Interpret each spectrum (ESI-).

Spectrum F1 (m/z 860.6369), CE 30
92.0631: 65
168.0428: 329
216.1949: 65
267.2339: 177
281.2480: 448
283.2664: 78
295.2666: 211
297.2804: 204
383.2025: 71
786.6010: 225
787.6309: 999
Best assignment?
phosphatidylcholine; PC 18:1_19:0; C45H88NO8P; [M+CH3COO]-. Double-bond positions are not determined. RT 16.3 min.
Peaks: 786.6010 = C44H85NO8P- loss of C3H6O2; 383.2025 = C27H27O2-; 297.2804 = C19H37O2-; 281.2480 = C18H33O2-; 168.0428 = C4H11NO4P-

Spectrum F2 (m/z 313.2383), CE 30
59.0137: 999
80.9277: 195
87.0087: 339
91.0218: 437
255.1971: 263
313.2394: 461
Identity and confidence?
Ion formula C18H33O4-; adduct and structure open. Confidence 0.93. RT 16.3 min.
Peaks: 313.2394 = C18H33O4- (precursor); 255.1971 = C15H27O3- loss of C3H6O; 87.0087 = C3H3O3-; 59.0137 = C2H3O2-

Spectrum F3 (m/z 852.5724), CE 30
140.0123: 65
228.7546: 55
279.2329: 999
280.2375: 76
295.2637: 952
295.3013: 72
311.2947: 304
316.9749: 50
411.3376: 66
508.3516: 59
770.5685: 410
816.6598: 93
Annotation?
No confident match or formula. RT 16.3 min.

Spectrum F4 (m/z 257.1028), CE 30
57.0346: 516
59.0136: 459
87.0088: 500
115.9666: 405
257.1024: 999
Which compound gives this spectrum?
Ion formula C12H17O6-; adduct and structure open. Confidence 0.94. RT 16.3 min.
Peaks: 257.1024 = C12H17O6- (precursor); 87.0088 = C3H3O3- loss of C9H14O3; 59.0136 = C2H3O2- loss of C10H14O4; 57.0346 = C3H5O-

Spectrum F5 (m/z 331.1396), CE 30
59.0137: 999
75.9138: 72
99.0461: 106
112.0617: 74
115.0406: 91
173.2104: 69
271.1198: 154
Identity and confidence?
Ion formula C15H23O8-; adduct and structure open. Confidence 1.00. RT 16.3 min.
Peaks: 115.0406 = C5H7O3-; 99.0461 = C5H7O2-; 59.0137 = C2H3O2-

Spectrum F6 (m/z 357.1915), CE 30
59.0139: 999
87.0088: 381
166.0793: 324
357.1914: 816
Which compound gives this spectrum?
Ion formula C18H29O7-; adduct and structure open. Confidence 0.95. RT 16.3 min.
Peaks: 357.1914 = C18H29O7- (precursor); 166.0793 = C13H10-•; 87.0088 = C3H3O3-; 59.0139 = C2H3O2-

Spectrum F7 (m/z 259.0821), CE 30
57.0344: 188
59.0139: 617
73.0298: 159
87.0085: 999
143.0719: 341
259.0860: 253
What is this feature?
Ion formula C11H15O7-; adduct and structure open. Confidence 0.99. RT 16.3 min.
Peaks: 143.0719 = C7H11O3- loss of C4H4O4; 87.0085 = C3H3O3- loss of C8H12O4; 73.0298 = C3H5O2- loss of C8H10O5; 59.0139 = C2H3O2-; 57.0344 = C3H5O-

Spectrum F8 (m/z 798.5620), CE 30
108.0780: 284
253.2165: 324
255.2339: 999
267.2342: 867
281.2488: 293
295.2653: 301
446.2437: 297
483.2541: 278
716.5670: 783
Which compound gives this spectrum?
No confident match or formula. RT 16.3 min.

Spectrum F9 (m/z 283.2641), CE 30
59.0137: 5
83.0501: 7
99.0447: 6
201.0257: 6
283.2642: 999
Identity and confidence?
Ion formula C18H35O2-; adduct and structure open. Confidence 0.96. RT 16.3 min.
Peaks: 283.2642 = C18H35O2- (precursor); 99.0447 = C5H7O2- loss of C13H28; 83.0501 = C5H7O-; 59.0137 = C2H3O2-

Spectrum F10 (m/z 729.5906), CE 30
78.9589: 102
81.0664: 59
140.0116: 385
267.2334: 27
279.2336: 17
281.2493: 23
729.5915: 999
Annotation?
Lipid PE-Cer 39:1;O2 (C41H83N2O6P, [M-H]-); chains and positions are not fixed. Confidence 0.96. RT 16.3 min.
Peaks: 729.5915 = C41H82N2O6P- (precursor); 281.2493 = C18H33O2-; 279.2336 = C18H31O2-; 267.2334 = C17H31O2-; 140.0116 = C2H7NO4P-; 78.9589 = O3P-

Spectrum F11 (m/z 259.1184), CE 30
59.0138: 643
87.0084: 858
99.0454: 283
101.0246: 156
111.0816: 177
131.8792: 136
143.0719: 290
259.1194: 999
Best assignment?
Ion formula C12H19O6-; adduct and structure open. Confidence 1.00. RT 16.3 min.
Peaks: 259.1194 = C12H19O6- (precursor); 143.0719 = C7H11O3- loss of C5H8O3; 111.0816 = C7H11O- loss of C5H8O5; 101.0246 = C4H5O3- loss of C8H14O3; 99.0454 = C5H7O2- loss of C7H12O4; 87.0084 = C3H3O3- loss of C9H16O3; 59.0138 = C2H3O2-

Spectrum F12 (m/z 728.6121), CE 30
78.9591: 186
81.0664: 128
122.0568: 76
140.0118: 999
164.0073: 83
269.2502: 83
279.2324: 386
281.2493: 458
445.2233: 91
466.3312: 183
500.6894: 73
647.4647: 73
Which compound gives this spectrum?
No confident match or formula. RT 16.3 min.

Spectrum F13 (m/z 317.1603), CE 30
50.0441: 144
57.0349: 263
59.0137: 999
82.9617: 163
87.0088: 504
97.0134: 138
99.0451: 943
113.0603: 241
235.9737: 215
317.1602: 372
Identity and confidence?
Ion formula C15H25O7-; adduct and structure open. Confidence 0.92. RT 16.3 min.
Peaks: 317.1602 = C15H25O7- (precursor); 113.0603 = C6H9O2-; 99.0451 = C5H7O2-; 97.0134 = CH5O5-; 87.0088 = C3H3O3-; 59.0137 = C2H3O2-; 57.0349 = C3H5O-

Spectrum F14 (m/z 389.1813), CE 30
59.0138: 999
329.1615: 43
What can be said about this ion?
Ion formula C18H29O9-; adduct and structure open. Confidence 0.97. RT 16.3 min.
Peaks: 329.1615 = C16H25O7- loss of C2H4O2; 59.0138 = C2H3O2-

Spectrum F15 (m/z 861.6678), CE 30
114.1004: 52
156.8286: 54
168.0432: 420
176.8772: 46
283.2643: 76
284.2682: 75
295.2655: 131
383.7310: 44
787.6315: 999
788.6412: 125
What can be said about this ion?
Ion C47H94N2O9P-, likely [M+CH3COO]- of C45H91N2O7P; structure open. Confidence 0.91. RT 16.3 min.
Peaks: 787.6315 = C44H88N2O7P- loss of C3H6O2; 283.2643 = C18H35O2-; 168.0432 = C4H11NO4P-

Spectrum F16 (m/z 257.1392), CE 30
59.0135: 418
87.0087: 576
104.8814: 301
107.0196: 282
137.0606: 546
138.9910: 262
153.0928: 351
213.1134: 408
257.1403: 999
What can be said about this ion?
Ion formula C13H21O5-; adduct and structure open. Confidence 0.98. RT 16.3 min.
Peaks: 257.1403 = C13H21O5- (precursor); 213.1134 = C11H17O4- loss of C2H4O; 153.0928 = C9H13O2- loss of C4H8O3; 137.0606 = C8H9O2- loss of C5H12O3; 87.0087 = C3H3O3- loss of C10H18O2; 59.0135 = C2H3O2- loss of C11H18O3

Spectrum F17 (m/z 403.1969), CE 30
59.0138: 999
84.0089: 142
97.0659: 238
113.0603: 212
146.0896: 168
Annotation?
Ion formula C19H31O9-; adduct and structure open. Confidence 0.99. RT 16.3 min.
Peaks: 113.0603 = C6H9O2-; 97.0659 = C6H9O-; 59.0138 = C2H3O2-

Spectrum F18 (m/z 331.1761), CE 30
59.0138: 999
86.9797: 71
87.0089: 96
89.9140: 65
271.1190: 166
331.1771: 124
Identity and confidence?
Ion formula C16H27O7-; adduct and structure open. Confidence 0.98. RT 16.3 min.
Peaks: 331.1771 = C16H27O7- (precursor); 271.1190 = C13H19O6- loss of C3H8O; 87.0089 = C3H3O3-; 59.0138 = C2H3O2-

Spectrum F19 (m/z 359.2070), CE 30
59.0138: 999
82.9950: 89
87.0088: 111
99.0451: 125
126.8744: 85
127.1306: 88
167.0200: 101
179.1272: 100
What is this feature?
Ion formula C18H31O7-; adduct and structure open. Confidence 0.98. RT 16.3 min.
Peaks: 167.0200 = C4H7O7- loss of C14H24; 99.0451 = C5H7O2-; 87.0088 = C3H3O3-; 59.0138 = C2H3O2-

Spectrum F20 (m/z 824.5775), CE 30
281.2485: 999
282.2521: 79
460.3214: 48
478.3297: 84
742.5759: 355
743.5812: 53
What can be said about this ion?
Not annotated. RT 16.3 min.

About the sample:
Organism: Caenorhabditis elegans
Instrument: Thermo Orbitrap ID-X Tribrid
Preparation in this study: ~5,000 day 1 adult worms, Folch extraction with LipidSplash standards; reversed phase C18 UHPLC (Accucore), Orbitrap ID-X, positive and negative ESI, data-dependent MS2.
This injection: time: day 1 adult; medium: NGM plates with OP50, 51 mM NaCl; material: whole worms (day 1 adults); method: negative mode lipidomics, C18; genotype: osm-8(dr170) mutant
Study: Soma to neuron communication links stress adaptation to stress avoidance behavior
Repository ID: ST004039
